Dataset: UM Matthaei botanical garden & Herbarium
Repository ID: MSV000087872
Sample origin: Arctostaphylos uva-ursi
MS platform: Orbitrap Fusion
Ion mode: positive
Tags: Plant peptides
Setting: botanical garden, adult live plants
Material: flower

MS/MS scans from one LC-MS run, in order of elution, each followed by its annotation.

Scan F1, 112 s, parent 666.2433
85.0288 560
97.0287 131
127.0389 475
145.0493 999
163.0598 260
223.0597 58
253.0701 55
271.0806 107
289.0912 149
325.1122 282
Peaks explained: 145.0493 C6H9O4+, 85.0288 C4H5O2+. C24H44NO20+; most likely C24H40O20 as [M+NH4]+. No structure assigned. Likely class: Organooxygen compounds.
Possible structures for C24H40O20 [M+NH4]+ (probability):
0.07 Cyclotetraglucose, OCC1OC2OCC3OC(OC4C(O)C(CO)OC(OCC5OC(OC(C1O)C2O)C(O)C(O)C5O)C4O)C(O)C(O)C3O
0.05 OC1C2COC3OC(COC4OC(COC5OC(COC(O2)C(O)C1O)C(O)C(O)C5O)C(O)C(O)C4O)C(O)C(O)C3O
0.88 other

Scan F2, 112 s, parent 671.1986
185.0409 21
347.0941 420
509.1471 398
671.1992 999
Peaks explained: 509.1471 C18H30NaO15+, 347.0941 C12H20NaO10+. Ion formula C24H40NaO20+; adduct and structure open.

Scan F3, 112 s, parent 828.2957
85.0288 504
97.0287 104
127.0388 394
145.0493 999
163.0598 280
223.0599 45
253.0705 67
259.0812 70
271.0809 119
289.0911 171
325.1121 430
Assigned ions: 325.1121 C12H21O10+, 289.0911 C12H17O8+, 163.0598 C6H11O5+, 145.0493 C6H9O4+, 127.0388 C6H7O3+, 85.0288 C4H5O2+. C30H54NO25+; most likely C30H50O25 as [M+NH4]+. No structure assigned.

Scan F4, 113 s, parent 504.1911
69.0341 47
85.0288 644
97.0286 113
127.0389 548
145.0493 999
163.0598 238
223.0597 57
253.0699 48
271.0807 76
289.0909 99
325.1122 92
Fragment formulas: 145.0493 C6H9O4+, 127.0389 C6H7O3+, 85.0288 C4H5O2+. C18H34NO15+; most likely C18H30O15 as [M+NH4]+. No structure assigned. Likely class: Organooxygen compounds.

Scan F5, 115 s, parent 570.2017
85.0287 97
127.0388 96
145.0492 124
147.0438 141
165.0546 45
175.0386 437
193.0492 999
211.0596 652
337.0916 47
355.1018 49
Peaks explained: 211.0596 C10H11O5+, 193.0492 C10H9O4+. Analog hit: Rehmannioside A | OCC1OC(OCC2OC(OC3OC=CC4C(O)C5OC5(CO)C34)C(O)C(O)C2O)C(O)C(O)C1O | [M+NH4]+ | delta +27.9949 | +CO. 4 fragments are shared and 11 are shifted. So [M+NH4]+ of C22H32O16. Treat the relationship as a lead only.

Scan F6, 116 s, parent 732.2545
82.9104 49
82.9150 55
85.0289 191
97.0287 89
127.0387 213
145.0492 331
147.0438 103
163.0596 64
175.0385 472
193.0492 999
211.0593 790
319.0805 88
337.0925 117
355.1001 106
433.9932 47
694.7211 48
Fragment formulas: 211.0593 C10H11O5+, 193.0492 C10H9O4+, 175.0385 C10H7O3+. C28H46NO21+; most likely C28H42O21 as [M+NH4]+. No structure assigned. Likely class: Prenol lipids.

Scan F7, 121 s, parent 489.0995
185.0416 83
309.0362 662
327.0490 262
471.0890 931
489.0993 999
Main product ions: 471.0890 C21H20NaO11+, 309.0362 C15H10NaO6+, 185.0416 C6H10NaO5+. C21H22NaO12+; most likely C21H22O12 as [M+Na]+. No structure assigned.

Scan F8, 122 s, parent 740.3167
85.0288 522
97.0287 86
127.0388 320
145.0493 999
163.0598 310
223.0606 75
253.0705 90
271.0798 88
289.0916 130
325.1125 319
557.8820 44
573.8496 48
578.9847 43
Main product ions: 325.1125 C12H21O10+, 145.0493 C6H9O4+, 127.0388 C6H7O3+, 85.0288 C4H5O2+. C28H54NO21+; most likely C28H50O21 as [M+NH4]+. No structure assigned. Likely class: Organooxygen compounds.

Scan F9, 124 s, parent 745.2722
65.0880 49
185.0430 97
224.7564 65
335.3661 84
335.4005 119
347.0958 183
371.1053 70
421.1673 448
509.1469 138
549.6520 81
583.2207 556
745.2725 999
Main product ions: 583.2207 C22H40NaO16+, 421.1673 C16H30NaO11+, 347.0958 C12H20NaO10+. C28H50NaO21+; most likely C28H50O21 as [M+Na]+. No structure assigned. Likely class: Organooxygen compounds.

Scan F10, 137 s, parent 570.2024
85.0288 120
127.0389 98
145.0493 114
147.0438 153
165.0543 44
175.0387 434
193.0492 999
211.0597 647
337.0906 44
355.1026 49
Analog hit: Rehmannioside A | OCC1OC(OCC2OC(OC3OC=CC4C(O)C5OC5(CO)C34)C(O)C(O)C2O)C(O)C(O)C1O | [M+NH4]+ | delta +27.9949 | +CO. (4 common, 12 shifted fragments) Formula C22H32O16, [M+NH4]+. The link is tentative.

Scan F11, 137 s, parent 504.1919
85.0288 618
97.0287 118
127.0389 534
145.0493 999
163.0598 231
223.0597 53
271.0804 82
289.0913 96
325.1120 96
Assigned ions: 145.0493 C6H9O4+, 85.0288 C4H5O2+. C18H34NO15+; most likely C18H30O15 as [M+NH4]+. No structure assigned. Likely class: Organooxygen compounds.

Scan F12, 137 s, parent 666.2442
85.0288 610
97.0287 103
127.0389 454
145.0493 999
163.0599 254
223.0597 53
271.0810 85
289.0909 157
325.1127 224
Assigned ions: 163.0599 C6H11O5+, 145.0493 C6H9O4+, 127.0389 C6H7O3+, 85.0288 C4H5O2+. C24H44NO20+; most likely C24H40O20 as [M+NH4]+. No structure assigned. Likely class: Organooxygen compounds.
Possible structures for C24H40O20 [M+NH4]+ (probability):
0.07 Cyclotetraglucose, OCC1OC2OCC3OC(OC4C(O)C(CO)OC(OCC5OC(OC(C1O)C2O)C(O)C(O)C5O)C4O)C(O)C(O)C3O
0.05 OC1C2COC3OC(COC4OC(COC5OC(COC(O2)C(O)C1O)C(O)C(O)C5O)C(O)C(O)C4O)C(O)C(O)C3O
0.88 other

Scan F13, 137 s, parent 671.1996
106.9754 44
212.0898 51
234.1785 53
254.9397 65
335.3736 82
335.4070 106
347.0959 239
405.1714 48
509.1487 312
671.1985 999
Ion formula C24H40NaO20+; adduct and structure open.

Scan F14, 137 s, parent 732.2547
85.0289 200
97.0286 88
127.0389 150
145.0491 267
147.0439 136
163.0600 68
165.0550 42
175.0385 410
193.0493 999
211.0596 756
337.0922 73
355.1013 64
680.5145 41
Main product ions: 211.0596 C10H11O5+, 193.0493 C10H9O4+, 175.0385 C10H7O3+, 145.0491 C6H9O4+. C28H46NO21+; most likely C28H42O21 as [M+NH4]+. No structure assigned. Likely class: Prenol lipids.

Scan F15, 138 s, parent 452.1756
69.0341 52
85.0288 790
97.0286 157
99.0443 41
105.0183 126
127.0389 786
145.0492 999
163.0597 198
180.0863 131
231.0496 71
Peaks explained: 163.0597 C6H11O5+, 145.0492 C6H9O4+, 127.0389 C6H7O3+, 85.0288 C4H5O2+. C18H30NO12+; most likely C18H26O12 as [M+NH4]+. No structure assigned. Likely class: Organooxygen compounds.
Possible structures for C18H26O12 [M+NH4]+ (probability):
0.07 OCC1OC(OCC2OC(Oc3ccc(O)cc3)C(O)C(O)C2O)C(O)C(O)C1O
0.05 OCC1OC(OC2C(Oc3ccc(O)cc3)OC(CO)C(O)C2O)C(O)C(O)C1O
0.88 other

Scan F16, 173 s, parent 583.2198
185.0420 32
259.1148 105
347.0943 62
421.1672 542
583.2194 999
Assigned ions: 421.1672 C16H30NaO11+, 347.0943 C12H20NaO10+, 259.1148 C10H20NaO6+, 185.0420 C6H10NaO5+. C22H40NaO16+; most likely C22H40O16 as [M+Na]+. No structure assigned. Likely class: Organooxygen compounds.
Possible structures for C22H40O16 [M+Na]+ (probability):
0.07 CCCCOC1OC(CO)C(O)C(O)C1OC1OC(CO)C(O)C(O)C1OC1OC(CO)C(O)C(O)C1O (in silico)
0.04 CCCCOC1OC(CO)C(OC2OC(CO)C(OC3OC(CO)C(O)C(O)C3O)C(O)C2O)C(O)C1O
0.89 other

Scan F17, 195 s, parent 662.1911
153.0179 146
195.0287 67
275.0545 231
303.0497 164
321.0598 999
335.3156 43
Assigned ions: 321.0598 C15H13O8+, 303.0497 C15H11O7+, 275.0545 C14H11O6+, 153.0179 C7H5O4+. C27H36NO18+; most likely C27H32O18 as [M+NH4]+. No structure assigned. Likely class: Flavonoids.

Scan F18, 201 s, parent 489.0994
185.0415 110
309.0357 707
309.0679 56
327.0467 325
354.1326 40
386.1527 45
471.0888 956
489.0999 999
Peaks explained: 471.0888 C21H20NaO11+, 327.0467 C15H12NaO7+, 309.0357 C15H10NaO6+, 185.0415 C6H10NaO5+. C21H22NaO12+; most likely C21H22O12 as [M+Na]+. No structure assigned.
